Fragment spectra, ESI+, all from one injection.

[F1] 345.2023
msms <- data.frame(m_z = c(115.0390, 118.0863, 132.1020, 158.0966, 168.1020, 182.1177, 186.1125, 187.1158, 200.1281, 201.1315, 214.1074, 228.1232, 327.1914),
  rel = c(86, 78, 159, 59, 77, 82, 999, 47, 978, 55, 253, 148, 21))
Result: C16H29N2O6+; most likely C16H28N2O6 as [M+H]+. No structure assigned. Likely class: Carboxylic acids and derivatives. Confidence 0.99. Retention time: 199 s.
Assigned peaks: 115.0390: C5H7O3+; 118.0863: C5H12NO2+; 132.1020: C6H14NO2+; 158.0966: C11H12N+ (C5H17NO6 lost); 168.1020: C9H14NO2+ (C7H15NO4 lost); 182.1177: C10H16NO2+ (C6H13NO4 lost); 186.1125: C9H16NO3+ (C7H13NO3 lost); 200.1281: C10H18NO3+ (C6H11NO3 lost); 214.1074: C10H16NO4+ (C6H13NO2 lost); 228.1232: C11H18NO4+ (C5H11NO2 lost)

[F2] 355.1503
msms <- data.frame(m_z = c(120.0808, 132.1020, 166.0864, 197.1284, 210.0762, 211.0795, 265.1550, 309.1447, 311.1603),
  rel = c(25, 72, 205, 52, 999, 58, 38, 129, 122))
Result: C16H23N2O7+; most likely C16H22N2O7 as [M+H]+. No structure assigned. Likely class: Carboxylic acids and derivatives. Confidence 0.93. Retention time: 200 s.
Assigned peaks: 132.1020: C6H14NO2+; 166.0864: C9H12NO2+ (C7H11NO5 lost); 197.1284: C10H17N2O2+ (C6H6O5 lost); 210.0762: C10H12NO4+ (C6H11NO3 lost); 309.1447: C15H21N2O5+ (CH2O2 lost); 311.1603: C15H23N2O5+ (CO2 lost)

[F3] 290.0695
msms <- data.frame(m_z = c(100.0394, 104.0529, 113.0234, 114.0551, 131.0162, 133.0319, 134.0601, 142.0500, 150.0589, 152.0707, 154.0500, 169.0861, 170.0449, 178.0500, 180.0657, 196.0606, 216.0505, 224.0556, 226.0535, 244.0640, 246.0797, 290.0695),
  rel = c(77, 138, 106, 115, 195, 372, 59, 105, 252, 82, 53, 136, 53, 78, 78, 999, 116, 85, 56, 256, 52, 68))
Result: C11H16NO6S+; most likely C11H15NO6S as [M+H]+. No structure assigned. Likely class: Carboxylic acids and derivatives. Confidence 0.88. Retention time: 200 s.
Assigned peaks: 100.0394: C4H6NO2+ (C7H10O4S lost); 104.0529: C4H10NS+ (C7H6O6 lost); 113.0234: C5H5O3+ (C6H11NO3S lost); 114.0551: C5H8NO2+ (C6H8O4S lost); 131.0162: C5H7O2S+ (C6H9NO4 lost); 133.0319: C5H9O2S+ (C6H7NO4 lost); 134.0601: C8H8NO+ (C3H8O5S lost); 142.0500: C6H8NO3+ (C5H8O3S lost); 150.0589: C5H12NO2S+ (C6H4O4 lost); 152.0707: C8H10NO2+ (C3H6O4S lost); 154.0500: C7H8NO3+ (C4H8O3S lost); 169.0861: C9H13O3+ (C2H3NO3S lost); 170.0449: C7H8NO4+ (C4H8O2S lost); 178.0500: C9H8NO3+ (C2H8O3S lost); 180.0657: C9H10NO3+ (C2H6O3S lost); 196.0606: C9H10NO4+ (C2H6O2S lost); 216.0505: C8H10NO6+ (C3H6S lost); 224.0556: C10H10NO5+ (CH6OS lost); 226.0535: C10H12NO3S+ (CH2O2 + H2O lost); 244.0640: C10H14NO4S+ (CH2O2 lost); 246.0797: C10H16NO4S+ (CO2 lost); 290.0695: C11H16NO6S+ (precursor)

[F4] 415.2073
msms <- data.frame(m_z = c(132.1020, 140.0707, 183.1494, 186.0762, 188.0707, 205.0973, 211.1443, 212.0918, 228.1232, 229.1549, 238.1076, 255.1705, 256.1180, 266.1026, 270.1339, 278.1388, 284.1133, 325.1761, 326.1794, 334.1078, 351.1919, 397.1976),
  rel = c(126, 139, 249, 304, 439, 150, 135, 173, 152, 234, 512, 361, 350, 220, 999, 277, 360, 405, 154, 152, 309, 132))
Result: C19H31N2O8+; most likely C19H30N2O8 as [M+H]+. No structure assigned. Confidence 0.90. Retention time: 200 s.
Assigned peaks: 132.1020: C6H14NO2+; 140.0707: C7H10NO2+; 183.1494: C10H19N2O+; 186.0762: C8H12NO4+; 188.0707: C11H10NO2+; 205.0973: C11H13N2O2+; 211.1443: C11H19N2O2+; 212.0918: C10H14NO4+; 228.1232: C11H18NO4+ (C8H13NO4 lost); 229.1549: C11H21N2O3+ (C8H10O5 lost); 238.1076: C12H16NO4+ (C7H15NO4 lost); 255.1705: C13H23N2O3+ (C6H8O5 lost); 256.1180: C12H18NO5+ (C7H13NO3 lost); 266.1026: C13H16NO5+ (C6H15NO3 lost); 270.1339: C13H20NO5+ (C6H11NO3 lost); 278.1388: C15H20NO4+ (C4H11NO4 lost); 284.1133: C13H18NO6+ (C6H13NO2 lost); 325.1761: C16H25N2O5+ (C3H6O3 lost); 351.1919: C18H27N2O5+ (CH2O2 + H2O lost); 397.1976: C19H29N2O7+ (H2O lost)

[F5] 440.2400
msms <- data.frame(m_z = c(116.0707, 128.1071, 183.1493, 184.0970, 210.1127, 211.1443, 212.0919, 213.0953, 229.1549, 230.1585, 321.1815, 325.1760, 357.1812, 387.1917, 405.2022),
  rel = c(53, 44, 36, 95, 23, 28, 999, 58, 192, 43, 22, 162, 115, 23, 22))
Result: C21H34N3O7+; most likely C21H33N3O7 as [M+H]+. No structure assigned. Confidence 0.97. Retention time: 202 s.
Assigned peaks: 116.0707: C5H10NO2+; 128.1071: C7H14NO+; 184.0970: C9H14NO3+; 212.0919: C10H14NO4+; 229.1549: C11H21N2O3+; 325.1760: C16H25N2O5+ (C5H9NO2 lost); 357.1812: C20H25N2O4+ (CH9NO3 lost)

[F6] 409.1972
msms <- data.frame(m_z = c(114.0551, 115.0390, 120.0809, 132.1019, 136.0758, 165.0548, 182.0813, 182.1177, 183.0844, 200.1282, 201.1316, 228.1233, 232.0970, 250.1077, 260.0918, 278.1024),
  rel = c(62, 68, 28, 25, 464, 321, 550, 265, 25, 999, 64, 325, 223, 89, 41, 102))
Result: C20H29N2O7+; most likely C20H28N2O7 as [M+H]+. No structure assigned. Likely class: Carboxylic acids and derivatives. Confidence 1.00. Retention time: 202 s.
Assigned peaks: 114.0551: C5H8NO2+; 115.0390: C5H7O3+; 136.0758: C8H10NO+; 165.0548: C9H9O3+; 182.0813: C9H12NO3+; 182.1177: C10H16NO2+; 200.1282: C10H18NO3+; 228.1233: C11H18NO4+ (C9H11NO3 lost); 232.0970: C13H14NO3+ (C7H15NO4 lost); 250.1077: C13H16NO4+ (C7H13NO3 lost); 260.0918: C14H14NO4+ (C6H15NO3 lost); 278.1024: C14H16NO5+ (C6H13NO2 lost)

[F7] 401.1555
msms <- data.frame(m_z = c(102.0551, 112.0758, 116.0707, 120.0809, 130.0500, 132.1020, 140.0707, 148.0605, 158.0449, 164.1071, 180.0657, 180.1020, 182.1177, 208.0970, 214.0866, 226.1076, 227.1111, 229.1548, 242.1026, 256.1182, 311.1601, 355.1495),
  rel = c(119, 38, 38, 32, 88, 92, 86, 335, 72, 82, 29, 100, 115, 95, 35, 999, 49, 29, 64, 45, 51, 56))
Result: C17H25N2O9+; most likely C17H24N2O9 as [M+H]+. No structure assigned. Confidence 0.85. Retention time: 204 s.
Assigned peaks: 102.0551: C4H8NO2+; 130.0500: C5H8NO3+; 132.1020: C6H14NO2+; 140.0707: C7H10NO2+; 148.0605: C5H10NO4+; 158.0449: C6H8NO4+; 164.1071: C10H14NO+; 180.1020: C10H14NO2+; 182.1177: C10H16NO2+; 208.0970: C11H14NO3+ (C6H11NO6 lost); 226.1076: C11H16NO4+ (C6H9NO5 lost); 242.1026: C11H16NO5+ (C6H9NO4 lost); 256.1182: C12H18NO5+ (C5H7NO4 lost); 311.1601: C15H23N2O5+ (C2H2O4 lost); 355.1495: C16H23N2O7+ (CH2O2 lost)

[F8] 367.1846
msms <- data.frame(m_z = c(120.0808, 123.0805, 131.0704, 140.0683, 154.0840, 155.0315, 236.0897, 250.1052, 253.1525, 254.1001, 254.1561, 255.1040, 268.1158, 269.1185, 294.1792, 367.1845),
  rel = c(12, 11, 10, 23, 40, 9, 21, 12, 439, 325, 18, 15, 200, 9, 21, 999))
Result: C16H28N2NaO6+; most likely C16H28N2O6 as [M+Na]+. No structure assigned. Likely class: Carboxylic acids and derivatives. Confidence 1.00. Retention time: 207 s.
Assigned peaks: 140.0683: C5H11NNaO2+; 154.0840: C6H13NNaO2+; 236.0897: C10H15NNaO4+ (C6H13NO2 lost); 253.1525: C11H22N2NaO3+ (C5H6O3 lost); 254.1001: C10H17NNaO5+ (C6H11NO lost); 268.1158: C11H19NNaO5+ (C5H9NO lost); 367.1845: C16H28N2NaO6+ (precursor)
Ranked candidates for C16H28N2O6 [M+Na]+: CC(C)CC(NC(=O)CCCC(=O)O)C(=O)NC(C(=O)O)C(C)C (in silico): 0.07; CC(C)CC(NC(=O)C(NC(=O)CCCC(=O)O)C(C)C)C(=O)O (in silico): 0.03; something else: 0.90

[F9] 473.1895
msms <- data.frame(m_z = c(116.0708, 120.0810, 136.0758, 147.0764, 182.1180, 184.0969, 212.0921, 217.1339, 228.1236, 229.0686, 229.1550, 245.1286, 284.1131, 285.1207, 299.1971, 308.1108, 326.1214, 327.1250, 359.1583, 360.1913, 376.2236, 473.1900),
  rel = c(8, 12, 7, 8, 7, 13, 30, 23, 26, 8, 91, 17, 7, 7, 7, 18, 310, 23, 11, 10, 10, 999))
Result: C22H30N2NaO8+; most likely C22H30N2O8 as [M+Na]+. No structure assigned. Likely class: Carboxylic acids and derivatives. This ion alone may not settle the call. Confidence 0.91. Retention time: 208 s.
Assigned peaks: 184.0969: C9H14NO3+; 212.0921: C10H14NO4+; 217.1339: C13H17N2O+; 228.1236: C11H18NO4+; 229.1550: C11H21N2O3+; 245.1286: C14H17N2O2+; 308.1108: C13H19NNaO6+ (C9H11NO2 lost); 326.1214: C13H21NNaO7+ (C9H9NO lost); 473.1900: C22H30N2NaO8+ (precursor)

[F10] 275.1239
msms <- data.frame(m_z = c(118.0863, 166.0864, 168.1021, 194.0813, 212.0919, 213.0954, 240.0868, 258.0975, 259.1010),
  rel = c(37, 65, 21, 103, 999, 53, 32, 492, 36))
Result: C11H19N2O6+; most likely C11H15NO6 as [M+NH4]+. No structure assigned. Likely class: Carboxylic acids and derivatives. Confidence 0.95. Retention time: 208 s.
Assigned peaks: 166.0864: C9H12NO2+ (C2H7NO4 lost); 194.0813: C10H12NO3+ (CH7NO3 lost); 212.0919: C10H14NO4+ (CH5NO2 lost); 258.0975: C11H16NO6+ (NH3 lost)
Ranked candidates for C11H15NO6 [M+NH4]+: CC(C)C(NC(=O)C(O)=CC=CC(=O)O)C(=O)O (in silico): 0.12; something else: 0.88

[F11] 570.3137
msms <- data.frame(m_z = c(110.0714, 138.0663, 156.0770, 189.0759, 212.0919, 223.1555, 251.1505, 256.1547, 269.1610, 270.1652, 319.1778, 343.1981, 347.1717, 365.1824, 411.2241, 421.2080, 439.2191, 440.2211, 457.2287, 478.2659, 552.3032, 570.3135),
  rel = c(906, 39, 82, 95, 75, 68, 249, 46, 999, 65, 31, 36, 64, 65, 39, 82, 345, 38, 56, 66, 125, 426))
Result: C26H44N5O9+; most likely C26H43N5O9 as [M+H]+. No structure assigned. Confidence 0.98. Retention time: 209 s.
Assigned peaks: 110.0714: C5H8N3+; 156.0770: C6H10N3O2+; 189.0759: C8H13O5+; 212.0919: C10H14NO4+; 223.1555: C11H19N4O+; 251.1505: C12H19N4O2+; 256.1547: C13H22NO4+; 269.1610: C12H21N4O3+; 421.2080: C20H29N4O6+ (C6H15NO3 lost); 439.2191: C20H31N4O7+ (C6H13NO2 lost); 457.2287: C20H33N4O8+ (C6H11NO lost); 478.2659: C23H36N5O6+ (C3H8O3 lost); 552.3032: C26H42N5O8+ (H2O lost); 570.3135: C26H44N5O9+ (precursor)

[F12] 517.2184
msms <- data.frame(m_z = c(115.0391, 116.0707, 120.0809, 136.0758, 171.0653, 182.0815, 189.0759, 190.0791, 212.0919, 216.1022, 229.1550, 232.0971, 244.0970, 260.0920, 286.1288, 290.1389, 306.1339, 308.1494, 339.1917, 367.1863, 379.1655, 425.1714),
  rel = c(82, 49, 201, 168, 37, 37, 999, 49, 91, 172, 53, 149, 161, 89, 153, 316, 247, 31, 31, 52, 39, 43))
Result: C26H33N2O9+; most likely C26H32N2O9 as [M+H]+. No structure assigned. Likely class: Carboxylic acids and derivatives. Confidence 0.98. Retention time: 212 s.
Assigned peaks: 115.0391: C5H7O3+; 116.0707: C5H10NO2+; 136.0758: C8H10NO+; 189.0759: C8H13O5+; 212.0919: C10H14NO4+; 216.1022: C13H14NO2+; 229.1550: C11H21N2O3+; 232.0971: C13H14NO3+; 244.0970: C14H14NO3+; 260.0920: C14H14NO4+; 286.1288: C13H20NO6+; 290.1389: C16H20NO4+; 306.1339: C16H20NO5+; 367.1863: C18H27N2O6+ (C8H6O3 lost); 425.1714: C23H25N2O6+ (C3H8O3 lost)

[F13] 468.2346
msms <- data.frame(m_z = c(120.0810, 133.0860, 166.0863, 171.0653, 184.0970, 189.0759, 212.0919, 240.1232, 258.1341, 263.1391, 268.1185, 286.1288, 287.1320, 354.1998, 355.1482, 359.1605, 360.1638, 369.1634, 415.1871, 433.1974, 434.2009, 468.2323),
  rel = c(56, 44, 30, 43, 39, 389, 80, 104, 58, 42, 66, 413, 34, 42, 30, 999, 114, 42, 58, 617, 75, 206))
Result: C22H34N3O8+; most likely C22H30N2O8 as [M+NH4]+. No structure assigned. Likely class: Carboxylic acids and derivatives. Confidence 0.97. Retention time: 213 s.
Assigned peaks: 133.0860: C6H13O3+; 171.0653: C8H11O4+; 189.0759: C8H13O5+; 212.0919: C10H14NO4+; 240.1232: C12H18NO4+; 258.1341: C12H20NO5+; 263.1391: C14H19N2O3+; 268.1185: C13H18NO5+; 286.1288: C13H20NO6+ (C9H14N2O2 lost); 359.1605: C19H23N2O5+ (C3H11NO3 lost); 415.1871: C22H27N2O6+ (2 H2O + NH3 lost); 433.1974: C22H29N2O7+ (H2O + NH3 lost); 468.2323: C22H34N3O8+ (precursor)

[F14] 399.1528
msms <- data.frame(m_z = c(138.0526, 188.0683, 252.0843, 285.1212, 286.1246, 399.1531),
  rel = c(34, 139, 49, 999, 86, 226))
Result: C19H24N2NaO6+; most likely C19H24N2O6 as [M+Na]+. No structure assigned. Confidence 0.98. Retention time: 214 s.
Assigned peaks: 188.0683: C9H11NNaO2+; 252.0843: C10H15NNaO5+ (C9H9NO lost); 285.1212: C14H18N2NaO3+ (C5H6O3 lost); 399.1531: C19H24N2NaO6+ (precursor)

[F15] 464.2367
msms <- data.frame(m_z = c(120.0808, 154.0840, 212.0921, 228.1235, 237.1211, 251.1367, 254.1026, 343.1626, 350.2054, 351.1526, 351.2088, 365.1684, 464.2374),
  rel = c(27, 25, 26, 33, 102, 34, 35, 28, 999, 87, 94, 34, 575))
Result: C21H35N3NaO7+; most likely C21H35N3O7 as [M+Na]+. No structure assigned. Likely class: Carboxylic acids and derivatives. Confidence 0.96. Retention time: 216 s.
Assigned peaks: 237.1211: C10H18N2NaO3+; 350.2054: C16H29N3NaO4+ (C5H6O3 lost); 351.1526: C15H24N2NaO6+ (C6H11NO lost); 464.2374: C21H35N3NaO7+ (precursor)

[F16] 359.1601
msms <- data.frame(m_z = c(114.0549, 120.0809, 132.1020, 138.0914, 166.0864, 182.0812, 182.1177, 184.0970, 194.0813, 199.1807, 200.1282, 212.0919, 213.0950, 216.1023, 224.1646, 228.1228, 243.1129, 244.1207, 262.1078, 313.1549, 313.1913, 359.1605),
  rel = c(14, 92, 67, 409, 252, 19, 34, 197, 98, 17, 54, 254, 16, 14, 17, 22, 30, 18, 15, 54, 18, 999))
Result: Composition C19H23N2O5+; not identified further. Confidence 0.91. Retention time: 217 s.
Assigned peaks: 132.1020: C6H14NO2+; 138.0914: C8H12NO+; 166.0864: C9H12NO2+ (C10H11NO3 lost); 182.0812: C9H12NO3+ (C10H11NO2 lost); 182.1177: C10H16NO2+ (C9H7NO3 lost); 184.0970: C9H14NO3+ (C10H9NO2 lost); 194.0813: C10H12NO3+ (C9H11NO2 lost); 200.1282: C10H18NO3+ (C9H5NO2 lost); 212.0919: C10H14NO4+ (C9H9NO lost); 228.1228: C11H18NO4+ (C8H5NO lost); 243.1129: C14H15N2O2+ (C5H8O3 lost); 313.1549: C18H21N2O3+ (CH2O2 lost); 359.1605: C19H23N2O5+ (precursor)

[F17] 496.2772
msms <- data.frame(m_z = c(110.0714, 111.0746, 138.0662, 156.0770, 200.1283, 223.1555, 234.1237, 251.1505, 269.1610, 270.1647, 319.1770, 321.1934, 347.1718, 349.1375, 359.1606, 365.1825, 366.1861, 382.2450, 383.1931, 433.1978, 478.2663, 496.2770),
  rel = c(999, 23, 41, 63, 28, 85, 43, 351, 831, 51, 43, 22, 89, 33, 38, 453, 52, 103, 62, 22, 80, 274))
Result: C23H38N5O7+; most likely C23H37N5O7 as [M+H]+. No structure assigned. Likely class: Carboxylic acids and derivatives. Confidence 0.99. Retention time: 217 s.
Assigned peaks: 110.0714: C5H8N3+; 138.0662: C6H8N3O+; 156.0770: C6H10N3O2+; 223.1555: C11H19N4O+; 234.1237: C12H16N3O2+; 251.1505: C12H19N4O2+; 269.1610: C12H21N4O3+; 319.1770: C16H23N4O3+ (C7H15NO4 lost); 347.1718: C17H23N4O4+ (C6H15NO3 lost); 365.1825: C17H25N4O5+ (C6H13NO2 lost); 382.2450: C18H32N5O4+ (C5H6O3 lost); 383.1931: C17H27N4O6+ (C6H11NO lost); 478.2663: C23H36N5O6+ (H2O lost); 496.2770: C23H38N5O7+ (precursor)

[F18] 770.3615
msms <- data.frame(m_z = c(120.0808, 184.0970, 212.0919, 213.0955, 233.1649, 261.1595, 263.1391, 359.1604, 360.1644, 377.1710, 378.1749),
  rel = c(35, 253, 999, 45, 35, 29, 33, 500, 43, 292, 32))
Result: C38H52N5O12+; most likely C19H24N2O6 as [2M+NH4]+. No structure assigned. This ion alone may not settle the call. Confidence 0.90. Retention time: 217 s.
Assigned peaks: 184.0970: C9H14NO3+; 212.0919: C10H14NO4+; 359.1604: C19H23N2O5+; 377.1710: C19H25N2O6+

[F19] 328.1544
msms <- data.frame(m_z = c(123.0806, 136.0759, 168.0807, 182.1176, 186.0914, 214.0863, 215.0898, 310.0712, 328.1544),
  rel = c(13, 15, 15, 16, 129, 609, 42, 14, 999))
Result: C19H22NO4+; most likely C19H21NO4 as [M+H]+. No structure assigned. Confidence 0.73. Retention time: 219 s.
Assigned peaks: 186.0914: C12H12NO+ (C7H10O3 lost); 214.0863: C13H12NO2+ (C6H10O2 lost); 328.1544: C19H22NO4+ (precursor)

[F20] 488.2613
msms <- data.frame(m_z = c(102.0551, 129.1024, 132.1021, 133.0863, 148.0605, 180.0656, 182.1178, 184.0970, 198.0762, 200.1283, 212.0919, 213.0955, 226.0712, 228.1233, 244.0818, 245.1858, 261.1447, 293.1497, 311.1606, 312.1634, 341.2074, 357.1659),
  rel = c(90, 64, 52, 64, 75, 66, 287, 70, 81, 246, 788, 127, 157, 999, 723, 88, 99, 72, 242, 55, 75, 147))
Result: C22H38N3O9+; most likely C22H37N3O9 as [M+H]+. No structure assigned. Likely class: Carboxylic acids and derivatives. Confidence 0.95. Retention time: 219 s.
Assigned peaks: 102.0551: C4H8NO2+; 132.1021: C6H14NO2+; 133.0863: C6H13O3+; 148.0605: C5H10NO4+; 180.0656: C9H10NO3+; 182.1178: C10H16NO2+; 184.0970: C9H14NO3+; 198.0762: C9H12NO4+; 200.1283: C10H18NO3+; 212.0919: C10H14NO4+; 226.0712: C10H12NO5+; 228.1233: C11H18NO4+; 244.0818: C10H14NO6+; 245.1858: C12H25N2O3+; 261.1447: C11H21N2O5+; 293.1497: C15H21N2O4+ (C7H17NO5 lost); 311.1606: C15H23N2O5+ (C7H15NO4 lost); 341.2074: C17H29N2O5+ (C5H9NO4 lost); 357.1659: C16H25N2O7+ (C6H13NO2 lost)

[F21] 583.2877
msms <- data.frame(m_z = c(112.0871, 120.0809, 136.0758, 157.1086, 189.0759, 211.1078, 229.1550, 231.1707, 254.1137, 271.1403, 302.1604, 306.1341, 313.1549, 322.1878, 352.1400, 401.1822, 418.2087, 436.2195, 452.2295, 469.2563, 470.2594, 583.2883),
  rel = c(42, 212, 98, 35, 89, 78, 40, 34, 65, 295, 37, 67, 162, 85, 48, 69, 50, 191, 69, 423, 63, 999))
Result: C29H39N6O7+; most likely C29H38N6O7 as [M+H]+. No structure assigned. Likely class: Polypeptides. Confidence 0.97. Retention time: 220 s.
Assigned peaks: 112.0871: C5H10N3+; 136.0758: C8H10NO+; 157.1086: C6H13N4O+; 189.0759: C8H13O5+; 211.1078: C10H15N2O3+; 229.1550: C11H21N2O3+; 231.1707: C11H23N2O3+; 254.1137: C11H16N3O4+; 271.1403: C11H19N4O4+; 313.1549: C18H21N2O3+; 322.1878: C15H24N5O3+; 401.1822: C20H25N4O5+ (C9H14N2O2 lost); 418.2087: C20H28N5O5+ (C9H11NO2 lost); 436.2195: C20H30N5O6+ (C9H9NO lost); 452.2295: C24H30N5O4+ (C5H9NO3 lost); 469.2563: C24H33N6O4+ (C5H6O3 lost); 583.2883: C29H39N6O7+ (precursor)

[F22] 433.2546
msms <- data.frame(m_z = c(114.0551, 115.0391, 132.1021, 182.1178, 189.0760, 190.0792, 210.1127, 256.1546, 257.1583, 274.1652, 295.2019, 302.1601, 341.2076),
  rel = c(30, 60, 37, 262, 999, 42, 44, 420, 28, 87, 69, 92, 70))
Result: C20H37N2O8+; most likely C20H36N2O8 as [M+H]+. No structure assigned. Likely class: Carboxylic acids and derivatives. Confidence 0.92. Retention time: 220 s.
Assigned peaks: 115.0391: C5H7O3+; 182.1178: C10H16NO2+; 189.0760: C8H13O5+; 210.1127: C11H16NO3+; 256.1546: C13H22NO4+ (C7H15NO4 lost); 274.1652: C13H24NO5+ (C7H13NO3 lost); 295.2019: C16H27N2O3+ (C4H10O5 lost); 302.1601: C14H24NO6+ (C6H13NO2 lost); 341.2076: C17H29N2O5+ (C3H8O3 lost)

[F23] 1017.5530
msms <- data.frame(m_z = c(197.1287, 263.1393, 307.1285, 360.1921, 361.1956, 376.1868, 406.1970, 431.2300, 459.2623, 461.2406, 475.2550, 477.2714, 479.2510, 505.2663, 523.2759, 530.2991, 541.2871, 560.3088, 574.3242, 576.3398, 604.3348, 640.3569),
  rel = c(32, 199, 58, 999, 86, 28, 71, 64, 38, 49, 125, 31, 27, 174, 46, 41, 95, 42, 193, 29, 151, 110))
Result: Unassigned. Retention time: 221 s.

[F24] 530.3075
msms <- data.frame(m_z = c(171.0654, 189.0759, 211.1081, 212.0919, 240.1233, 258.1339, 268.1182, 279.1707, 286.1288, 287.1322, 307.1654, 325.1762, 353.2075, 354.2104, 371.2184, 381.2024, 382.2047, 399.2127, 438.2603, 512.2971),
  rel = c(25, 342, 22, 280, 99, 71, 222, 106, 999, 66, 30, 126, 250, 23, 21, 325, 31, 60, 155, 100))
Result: C25H44N3O9+; most likely C25H43N3O9 as [M+H]+. No structure assigned. Likely class: Carboxylic acids and derivatives. Confidence 0.98. Retention time: 222 s.
Assigned peaks: 189.0759: C8H13O5+; 212.0919: C10H14NO4+; 240.1233: C12H18NO4+; 258.1339: C12H20NO5+; 268.1182: C13H18NO5+; 279.1707: C15H23N2O3+; 286.1288: C13H20NO6+; 325.1762: C16H25N2O5+; 353.2075: C18H29N2O5+ (C7H15NO4 lost); 381.2024: C19H29N2O6+ (C6H15NO3 lost); 399.2127: C19H31N2O7+ (C6H13NO2 lost); 438.2603: C22H36N3O6+ (C3H8O3 lost); 512.2971: C25H42N3O8+ (H2O lost)

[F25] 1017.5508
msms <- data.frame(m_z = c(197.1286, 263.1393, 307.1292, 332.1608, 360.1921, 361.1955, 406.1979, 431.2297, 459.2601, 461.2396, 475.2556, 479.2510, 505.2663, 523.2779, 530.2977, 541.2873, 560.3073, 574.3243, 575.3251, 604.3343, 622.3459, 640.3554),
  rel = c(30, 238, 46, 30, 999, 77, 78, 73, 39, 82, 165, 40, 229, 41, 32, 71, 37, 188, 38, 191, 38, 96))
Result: Not annotated. Retention time: 222 s.

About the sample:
Organism: Chitinophaga sp. CF118
Acquired on: Q Exactive
Extract: methanol-water (1:1)
Strain: Chitinophaga sp. CF118
Medium: R2A
Method: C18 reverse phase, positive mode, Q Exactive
Material: culture supernatant
Data set: Populus trees 153 microbial isolates
Keywords: Populus tree, Plant-microbiome
